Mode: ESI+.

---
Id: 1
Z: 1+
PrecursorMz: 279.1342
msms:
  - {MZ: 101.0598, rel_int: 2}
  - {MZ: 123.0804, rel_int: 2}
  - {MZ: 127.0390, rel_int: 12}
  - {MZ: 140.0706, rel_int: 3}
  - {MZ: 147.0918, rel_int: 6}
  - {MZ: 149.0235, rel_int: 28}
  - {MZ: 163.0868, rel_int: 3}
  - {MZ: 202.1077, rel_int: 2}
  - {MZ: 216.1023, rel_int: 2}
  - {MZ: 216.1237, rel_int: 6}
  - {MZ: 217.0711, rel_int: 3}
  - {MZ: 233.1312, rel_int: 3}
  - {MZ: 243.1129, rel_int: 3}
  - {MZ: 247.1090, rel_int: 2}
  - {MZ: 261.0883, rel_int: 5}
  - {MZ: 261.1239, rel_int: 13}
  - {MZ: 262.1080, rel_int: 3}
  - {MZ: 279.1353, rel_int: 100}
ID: Ion formula C14H19N2O4+; adduct and structure open. (p = 0.97). tR 1.6 min.
Fragment ions: m/z 279.1353 C14H19N2O4+ (precursor); m/z 262.1080 C14H16NO4+ loss of NH3; m/z 261.1239 C14H17N2O3+ loss of H2O; m/z 243.1129 C14H15N2O2+ loss of 2 H2O; m/z 216.1023 C13H14NO2+ loss of CH5NO2; m/z 202.1077 C9H16NO4+ loss of C5H3N; m/z 163.0868 C9H11N2O+; m/z 149.0235 C8H5O3+; m/z 147.0918 C9H11N2+; m/z 140.0706 C7H10NO2+; m/z 127.0390 C6H7O3+; m/z 123.0804 C8H11O+; m/z 101.0598 C5H9O2+

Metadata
Source given for the study: Ocean Environmental Samples
MS platform: Q Exactive
Method: Q Exactive LC-MS
Title: 220420 PlumesBlooms EnvMetabOrbi
Keywords: Ocean
Accession: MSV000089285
